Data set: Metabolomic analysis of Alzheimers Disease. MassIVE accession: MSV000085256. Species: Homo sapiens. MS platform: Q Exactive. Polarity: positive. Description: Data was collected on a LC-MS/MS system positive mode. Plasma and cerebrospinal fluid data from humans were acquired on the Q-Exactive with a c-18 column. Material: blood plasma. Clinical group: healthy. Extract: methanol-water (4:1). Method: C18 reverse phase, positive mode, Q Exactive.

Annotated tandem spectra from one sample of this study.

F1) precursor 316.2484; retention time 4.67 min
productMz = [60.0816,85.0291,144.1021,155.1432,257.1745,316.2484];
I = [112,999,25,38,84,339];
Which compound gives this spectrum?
Lipid CAR 10:0 (C17H33NO4, [M+H]+), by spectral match. Branching and the place of the chain on the backbone are not determined.
Fragment ions: 60.0816: C3H10N+; 85.0291: C4H5O2+; 144.1021: C7H14NO2+ (C10H20O2 lost); 155.1432: C10H19O+ (C7H15NO3 lost); 316.2484: C17H34NO4+ (precursor)

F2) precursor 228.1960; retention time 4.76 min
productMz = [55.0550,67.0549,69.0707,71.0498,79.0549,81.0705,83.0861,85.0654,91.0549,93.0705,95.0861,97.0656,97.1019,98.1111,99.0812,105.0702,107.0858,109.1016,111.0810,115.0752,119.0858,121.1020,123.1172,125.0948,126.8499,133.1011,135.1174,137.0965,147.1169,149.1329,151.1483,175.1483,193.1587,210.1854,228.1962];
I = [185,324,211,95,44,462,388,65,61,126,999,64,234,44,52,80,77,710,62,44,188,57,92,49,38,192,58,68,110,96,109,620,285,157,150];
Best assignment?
Composition C13H26NO2+; not identified further. (p = 1.00).
Fragment ions: 55.0550: C4H7+ (C9H19NO2 lost); 67.0549: C5H7+ (C8H19NO2 lost); 69.0707: C5H9+ (C8H17NO2 lost); 71.0498: C4H7O+ (C9H19NO lost); 79.0549: C6H7+ (C7H19NO2 lost); 81.0705: C6H9+ (C7H17NO2 lost); 83.0861: C6H11+ (C7H15NO2 lost); 85.0654: C5H9O+ (C8H17NO lost); 91.0549: C7H7+ (C6H19NO2 lost); 93.0705: C7H9+ (C6H17NO2 lost); 95.0861: C7H11+ (C6H15NO2 lost); 97.0656: C6H9O+ (C7H17NO lost); 97.1019: C7H13+ (C6H13NO2 lost); 99.0812: C6H11O+ (C7H15NO lost); 105.0702: C8H9+ (C5H17NO2 lost); 107.0858: C8H11+ (C5H15NO2 lost); 109.1016: C8H13+ (C5H13NO2 lost); 111.0810: C7H11O+ (C6H15NO lost); 115.0752: C6H11O2+ (C7H15N lost); 119.0858: C9H11+ (C4H15NO2 lost); 121.1020: C9H13+ (C4H13NO2 lost); 123.1172: C9H15+ (C4H11NO2 lost); 133.1011: C10H13+ (C3H13NO2 lost); 135.1174: C10H15+ (C3H11NO2 lost); 147.1169: C11H15+ (C2H11NO2 lost); 149.1329: C11H17+ (C2H9NO2 lost); 151.1483: C11H19+ (C2H7NO2 lost); 175.1483: C13H19+ (2 H2O + NH3 lost); 193.1587: C13H21O+ (H2O + NH3 lost); 210.1854: C13H24NO+ (H2O lost); 228.1962: C13H26NO2+ (precursor)

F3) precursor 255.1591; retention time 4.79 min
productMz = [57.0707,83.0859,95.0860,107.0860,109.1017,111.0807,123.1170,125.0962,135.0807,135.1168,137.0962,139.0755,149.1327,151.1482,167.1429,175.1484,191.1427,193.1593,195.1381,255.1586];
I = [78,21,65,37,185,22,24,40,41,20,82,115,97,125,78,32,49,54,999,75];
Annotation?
Ion C14H23O4+, likely [M+H]+ of C14H22O4; structure open. (p = 0.91).
Fragment ions: 57.0707: C4H9+ (C10H14O4 lost); 95.0860: C7H11+ (C7H12O4 lost); 109.1017: C8H13+ (C6H10O4 lost); 125.0962: C8H13O+ (C6H10O3 lost); 135.0807: C9H11O+ (C5H12O3 lost); 137.0962: C9H13O+ (C5H10O3 lost); 139.0755: C8H11O2+ (C6H12O2 lost); 149.1327: C11H17+ (C3H6O4 lost); 151.1482: C11H19+ (C3H4O4 lost); 167.1429: C11H19O+ (C3H4O3 lost); 191.1427: C13H19O+ (CH2O2 + H2O lost); 193.1593: C13H21O+ (CH2O3 lost); 195.1381: C12H19O2+ (C2H4O2 lost); 255.1586: C14H23O4+ (precursor)

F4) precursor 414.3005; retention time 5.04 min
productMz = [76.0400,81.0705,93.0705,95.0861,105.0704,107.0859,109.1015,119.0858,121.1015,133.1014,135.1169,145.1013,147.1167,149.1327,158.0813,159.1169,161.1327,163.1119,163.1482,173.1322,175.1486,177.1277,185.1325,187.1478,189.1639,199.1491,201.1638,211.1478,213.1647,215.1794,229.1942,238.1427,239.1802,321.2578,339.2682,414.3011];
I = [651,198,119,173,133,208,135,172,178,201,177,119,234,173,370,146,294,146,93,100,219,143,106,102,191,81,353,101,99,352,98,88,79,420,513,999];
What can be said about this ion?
Neutral formula C26H43NO5 ([M+H-2H2O]+); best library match Glycoursodeoxycholic acid, SMILES CC(CCC(=O)NCC(=O)O)C1CCC2C3C(O)CC4CC(O)CCC4(C)C3CCC12C. Class: Steroids and steroid derivatives.
Fragment ions: 76.0400: C2H6NO2+; 81.0705: C6H9+; 93.0705: C7H9+; 95.0861: C7H11+; 105.0704: C8H9+; 107.0859: C8H11+; 109.1015: C8H13+; 119.0858: C9H11+; 121.1015: C9H13+; 133.1014: C10H13+; 135.1169: C10H15+; 145.1013: C11H13+; 147.1167: C11H15+; 149.1327: C11H17+; 158.0813: C7H12NO3+; 159.1169: C12H15+; 161.1327: C12H17+; 163.1119: C11H15O+; 163.1482: C12H19+; 173.1322: C13H17+; 175.1486: C13H19+; 177.1277: C12H17O+; 185.1325: C14H17+; 187.1478: C14H19+; 189.1639: C14H21+; 199.1491: C15H19+; 201.1638: C15H21+; 213.1647: C16H21+; 215.1794: C16H23+ (C10H17NO3 lost); 239.1802: C18H23+ (C8H17NO3 lost); 321.2578: C24H33+ (C2H7NO3 lost); 414.3011: C26H40NO3+ (precursor)

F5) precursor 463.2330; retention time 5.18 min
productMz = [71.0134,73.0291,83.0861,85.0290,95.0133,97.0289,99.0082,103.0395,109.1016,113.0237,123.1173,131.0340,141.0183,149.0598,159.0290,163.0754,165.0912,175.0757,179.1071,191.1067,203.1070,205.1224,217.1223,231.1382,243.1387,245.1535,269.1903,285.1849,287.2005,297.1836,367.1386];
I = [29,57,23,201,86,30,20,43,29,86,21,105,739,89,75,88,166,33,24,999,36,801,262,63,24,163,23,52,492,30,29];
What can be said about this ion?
Composition C25H35O8+; not identified further. (p = 0.98).
Fragment ions: 73.0291: C3H5O2+; 85.0290: C4H5O2+; 95.0133: C5H3O2+; 103.0395: C4H7O3+; 113.0237: C5H5O3+; 131.0340: C5H7O4+; 141.0183: C6H5O4+; 149.0598: C9H9O2+; 159.0290: C6H7O5+; 163.0754: C10H11O2+; 165.0912: C10H13O2+; 191.1067: C12H15O2+; 205.1224: C13H17O2+; 217.1223: C14H17O2+; 231.1382: C15H19O2+; 245.1535: C16H21O2+; 285.1849: C19H25O2+ (C6H10O6 lost); 287.2005: C19H27O2+ (C6H8O6 lost)

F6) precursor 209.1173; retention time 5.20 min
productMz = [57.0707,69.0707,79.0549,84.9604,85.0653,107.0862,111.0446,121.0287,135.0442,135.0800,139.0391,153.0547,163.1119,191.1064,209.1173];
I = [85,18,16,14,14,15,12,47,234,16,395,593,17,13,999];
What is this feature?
Composition C12H17O3+; not identified further. (p = 1.00).
Fragment ions: 57.0707: C4H9+ (C8H8O3 lost); 121.0287: C7H5O2+ (C5H12O lost); 135.0442: C8H7O2+ (C4H10O lost); 139.0391: C7H7O3+ (C5H10 lost); 153.0547: C8H9O3+ (C4H8 lost); 209.1173: C12H17O3+ (precursor)

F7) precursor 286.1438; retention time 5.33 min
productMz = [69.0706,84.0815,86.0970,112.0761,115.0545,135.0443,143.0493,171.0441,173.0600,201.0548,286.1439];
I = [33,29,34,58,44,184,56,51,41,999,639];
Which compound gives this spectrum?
C17H19NO3, seen as [M+H]+. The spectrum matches Piperine, C(C=CC(=O)N1CCCCC1)=Cc1ccc2c(c1)OCO2 (MSI level 2).
Fragment ions: 69.0706: C5H9+; 84.0815: C5H10N+ tetrahydropyridinium (piperidine type); 86.0970: C5H12N+; 112.0761: C6H10NO+ (C11H10O2 lost); 115.0545: C9H7+ (C8H13NO3 lost); 135.0443: C8H7O2+ (C9H13NO lost); 143.0493: C10H7O+ (C7H13NO2 lost); 171.0441: C11H7O2+ (C6H13NO lost); 173.0600: C11H9O2+ (C6H11NO lost); 201.0548: C12H9O3+ (C5H11N lost); 286.1439: C17H20NO3+ (precursor)

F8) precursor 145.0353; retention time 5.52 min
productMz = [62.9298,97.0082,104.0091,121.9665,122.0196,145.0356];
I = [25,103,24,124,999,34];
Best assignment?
No annotation.

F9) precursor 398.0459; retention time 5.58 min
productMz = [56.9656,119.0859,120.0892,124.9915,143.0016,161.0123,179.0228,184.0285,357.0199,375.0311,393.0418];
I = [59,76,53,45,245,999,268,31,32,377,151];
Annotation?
No annotation.

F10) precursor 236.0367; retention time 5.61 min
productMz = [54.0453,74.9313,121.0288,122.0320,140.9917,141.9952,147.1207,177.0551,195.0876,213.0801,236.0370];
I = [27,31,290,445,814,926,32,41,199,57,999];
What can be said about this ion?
Unassigned.

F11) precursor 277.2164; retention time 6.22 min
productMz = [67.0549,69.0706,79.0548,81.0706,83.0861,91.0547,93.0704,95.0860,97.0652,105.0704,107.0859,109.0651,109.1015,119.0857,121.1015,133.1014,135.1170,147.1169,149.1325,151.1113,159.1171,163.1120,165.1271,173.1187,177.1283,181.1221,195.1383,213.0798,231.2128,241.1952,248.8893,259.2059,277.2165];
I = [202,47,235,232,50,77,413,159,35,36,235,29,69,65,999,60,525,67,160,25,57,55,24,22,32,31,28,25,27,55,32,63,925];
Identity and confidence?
Composition C18H29O2+; not identified further. Likely class: Fatty Acyls. (p = 1.00).
Fragment ions: 67.0549: C5H7+; 69.0706: C5H9+; 79.0548: C6H7+ (C12H22O2 lost); 81.0706: C6H9+ (C12H20O2 lost); 83.0861: C6H11+ (C12H18O2 lost); 91.0547: C7H7+ (C11H22O2 lost); 93.0704: C7H9+ (C11H20O2 lost); 95.0860: C7H11+ (C11H18O2 lost); 107.0859: C8H11+ (C10H18O2 lost); 109.1015: C8H13+ (C10H16O2 lost); 119.0857: C9H11+ (C9H18O2 lost); 121.1015: C9H13+ (C9H16O2 lost); 133.1014: C10H13+ (C8H16O2 lost); 135.1170: C10H15+ (C8H14O2 lost); 147.1169: C11H15+ (C7H14O2 lost); 149.1325: C11H17+ (C7H12O2 lost); 159.1171: C12H15+ (C6H14O2 lost); 163.1120: C11H15O+ (C7H14O lost); 241.1952: C18H25+ (2 H2O lost); 259.2059: C18H27O+ (H2O lost); 277.2165: C18H29O2+ (precursor)

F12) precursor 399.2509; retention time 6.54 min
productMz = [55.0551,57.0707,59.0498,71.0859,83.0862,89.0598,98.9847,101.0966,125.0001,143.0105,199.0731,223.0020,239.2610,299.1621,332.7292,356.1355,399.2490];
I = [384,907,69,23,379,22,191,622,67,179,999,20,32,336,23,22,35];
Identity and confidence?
C18H39O7P, seen as [M+H]+; assigned to Tri(butoxyethyl)phosphate, CCCCOCCOP(=O)(OCCOCCCC)OCCOCCCC. Likely class: Organic phosphoric acids and derivatives. (p = 0.97).
Fragment ions: 55.0551: C4H7+; 57.0707: C4H9+; 59.0498: C3H7O+; 83.0862: C6H11+; 98.9847: H4O4P+; 101.0966: C6H13O+; 125.0001: C2H6O4P+; 143.0105: C2H8O5P+; 199.0731: C6H16O5P+; 299.1621: C12H28O6P+ (C6H12O lost); 399.2490: C18H40O7P+ (precursor)
Candidates for C18H39O7P [M+H]+, with the chance of each: Tri(butoxyethyl)phosphate, CCCCOCCOP(=O)(OCCOCCCC)OCCOCCCC: 97%; none of these: 3%
